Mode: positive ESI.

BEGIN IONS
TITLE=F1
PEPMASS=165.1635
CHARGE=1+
55.0544 7 C4H7+
57.0701 3
67.0542 32 C5H7+
69.0698 6 C5H9+
79.0540 4 C6H7+
81.0696 72 C6H9+
83.0852 5 C6H11+
91.0539 4
93.0696 5 C7H9+
95.0488 9
95.0852 100 C7H11+
105.0696 6
107.0852 5 C8H11+
109.0646 4
109.1009 67 C8H13+
119.0852 8
121.1008 6 C9H13+
123.0801 4
123.1165 19 C9H15+
137.0594 3
137.0959 4
147.0799 2
147.1164 12
165.1634 20 C12H21+ precursor
END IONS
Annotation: Composition C12H21+; not identified further. (p = 1.00). tR 10.5 min.
Possible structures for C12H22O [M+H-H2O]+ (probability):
- Geosmin, CC1CCCC2(C)CCCCC12O, p=6%
- dodeca-3,5-dien-2-ol, CCCCCCC=CC=CC(C)O, p=6%
- CCC=CC=CC(O)CCCCC (in silico), p=3%
- other, p=85%

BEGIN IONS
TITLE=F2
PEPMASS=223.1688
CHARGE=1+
55.0544 15 C4H7+
57.0701 23 C4H9+
67.0542 25 C5H7+
69.0698 26 C5H9+
79.0541 15 C6H7+
81.0697 42 C6H9+
83.0489 26 C5H7O+
83.0853 18 C6H11+
93.0697 38 C7H9+
95.0853 60 C7H11+
97.0645 15 C6H9O+
99.0438 16 C5H7O2+
107.0853 43 C8H11+
109.1010 34 C8H13+
111.0438 38 C6H7O2+
121.1009 43 C9H13+
125.0594 17 C7H9O2+
135.1165 22 C10H15+
139.0751 16 C8H11O2+
145.1009 16 C11H13+
149.0957 14 C10H13O+
149.1322 21 C11H17+
163.1114 25 C11H15O+
163.1477 33 C12H19+
177.1634 20 C13H21+
187.1478 16
205.1582 19 C14H21O+
223.1684 100 C14H23O2+ precursor
END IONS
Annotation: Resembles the [M+H]+ spectrum of b-Caryophyllene oxide (C=C1CCC2OC2(C)CCC2C1CC2(C)C, m/z 221.1900); the precursor differs by +O -CH2. Formula C14H22O2, [M+H]+. The scaffold is a hypothesis. tR 10.6 min.

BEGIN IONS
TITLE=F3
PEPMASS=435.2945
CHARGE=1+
55.0544 11 C4H7+
57.0700 22 C4H9+ (*CCCC)
67.0543 3 C5H7+
69.0698 3
73.0648 5 C4H9O+ (*OCCCC)
81.0697 3
83.0488 4 C5H7O+
83.0853 7 C6H11+
85.0646 3 C5H9O+
89.0594 100 C4H9O2+
101.0959 20 C6H13O+ (*CCOCCCC)
107.0700 21 C4H11O3+
107.0854 3
109.1010 3
111.0437 20 C6H7O2+
113.0592 4 C6H9O2+
121.1010 3
127.0750 3 C7H11O2+
129.0544 4 C6H9O3+
145.1220 45 C8H17O2+ (*CCOCCOCCCC)
155.0698 100 C8H11O3+
157.0857 17 C8H13O3+
163.1324 57 C8H19O3+ (*OCCOCCOCCCC)
173.0807 15 C8H13O4+
217.1063 19 C10H17O5+
255.1584 10
261.1326 8 C12H21O6+
317.1953 17 C16H29O6+ (*CCOC(=O)CCCCC(=O)OCCOCCOCCCC)
END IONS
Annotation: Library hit: Bis[2-(2-butoxyethoxy)ethyl] hexandioate; C22H42O8; [M+H]+; CCCCOCCOCCOC(=O)CCCCC(=O)OCCOCCOCCCC. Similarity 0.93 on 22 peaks. tR 10.6 min.

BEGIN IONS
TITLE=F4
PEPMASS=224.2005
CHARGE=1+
69.0699 3
82.0649 4
86.0962 17 C5H12N+
93.0695 3
95.0851 4 C7H11+
97.1010 2
111.1163 2
121.1008 21 C9H13+
138.1273 92 C9H16N+
155.9742 4
156.9824 2
177.9560 3
200.9719 4
224.2002 100 C14H26NO+ precursor
END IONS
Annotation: Ion C14H26NO+, likely [M+H]+ of C14H25NO; structure open. (p = 0.86). tR 10.6 min.

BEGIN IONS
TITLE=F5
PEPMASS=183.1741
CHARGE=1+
55.0544 16 C4H7+
57.0336 46 C3H5O+
57.0701 95 C4H9+
67.0542 25 C5H7+
69.0698 39 C5H9+
71.0490 44 C4H7O+
71.0854 23 C5H11+
72.9371 16
81.0696 56 C6H9+
83.0853 18 C6H11+
85.0645 100 C5H9O+
95.0852 71 C7H11+
98.9838 18
99.0801 19 C6H11O+
102.9479 13
109.0645 16
109.1009 63 C8H13+
113.9634 71
123.0801 33
123.1165 45 C9H15+
131.9739 45
132.9583 16
151.1113 12
155.9741 34
159.9688 24
165.1636 15 C12H21+
177.9563 21
183.1732 15 C12H23O+ precursor
END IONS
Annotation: Ion C12H23O+, likely [M+H]+ of C12H22O; structure open. (p = 0.93). tR 10.6 min.

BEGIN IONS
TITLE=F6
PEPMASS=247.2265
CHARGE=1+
57.0701 73 C4H9+
59.0493 9 C3H7O+
69.0698 7 C5H9+
71.0855 64 C5H11+
81.0698 7 C6H9+
85.1010 52 C6H13+
89.0595 100
93.0696 7 C7H9+
95.0853 7 C7H11+
103.0385 8
107.0700 66 C4H11O3+
107.0852 9 C8H11+
117.0545 14
119.0852 9
121.1009 8 C9H13+
131.0853 9
133.1009 8
145.1008 30
147.1162 6
159.1165 27
173.0959 7
173.1320 11
187.1115 8
187.1476 12
191.1063 17
201.1632 26
219.1738 12
229.1588 9
END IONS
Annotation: Ion C14H31O3+, likely [M+H]+ of C14H30O3; structure open. Class: Organooxygen compounds. (p = 0.97). tR 10.7 min.
Possible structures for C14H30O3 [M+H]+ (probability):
- 2-(2-decoxyethoxy)ethanol, CCCCCCCCCCOCCOCCO, p=41%
- other, p=59%

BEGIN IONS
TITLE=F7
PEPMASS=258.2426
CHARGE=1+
57.0700 13 C4H9+
58.0653 3
62.0601 12 C2H8NO+
69.0693 2
71.0855 9 C5H11+
72.0443 14 C3H6NO+
81.0696 3
83.0853 3
85.1009 3
86.0599 2
90.0547 2
95.0853 3
96.0882 2
109.1004 2
124.1195 2
148.1195 2
180.1833 3
190.1667 5
208.1770 2
212.2365 10 C14H30N+
230.1615 2
230.2473 93 C14H32NO+
240.2315 38 C15H30NO+
258.2423 100 C15H32NO2+ precursor
END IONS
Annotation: Ion C15H32NO2+, likely [M+H]+ of C15H31NO2; structure open. (p = 0.91). tR 10.7 min.
Possible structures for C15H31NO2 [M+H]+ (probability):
- CCCCCCCCCCCCN(C=O)CCO (in silico), p=20%
- other, p=80%

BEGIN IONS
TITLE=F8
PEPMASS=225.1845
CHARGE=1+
55.0544 31 C4H7+
57.0337 9 C3H5O+
57.0700 14 C4H9+
67.0542 32 C5H7+
69.0698 28 C5H9+
71.0491 17 C4H7O+
71.0854 5 C5H11+
79.0540 6 C6H7+
81.0697 70 C6H9+
83.0853 55 C6H11+
85.0645 11 C5H9O+
93.0697 10 C7H9+
95.0852 100 C7H11+
97.1009 31 C7H13+
105.0332 5
107.0853 14 C8H11+
109.1009 72 C8H13+
119.0853 6 C9H11+
121.1009 8 C9H13+
123.1165 34 C9H15+
133.1009 10
135.1166 5 C10H15+
137.1322 7 C10H17+
147.1165 9 C11H15+
149.1320 6 C11H17+
179.1789 20
189.1635 10
225.1843 5 C14H25O2+ precursor
END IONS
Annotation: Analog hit: FA 18:2;O | [M+H-H2O]+ | delta -54.0470 | -C4H6. Ion formula C14H25O2+. Treat the relationship as a lead only. tR 10.8 min.

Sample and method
Source given for the study: environmental samples
Material: algae extract 15% in marine DOM
Extract: PPL solid-phase extraction
Method: laboratory 16
Study: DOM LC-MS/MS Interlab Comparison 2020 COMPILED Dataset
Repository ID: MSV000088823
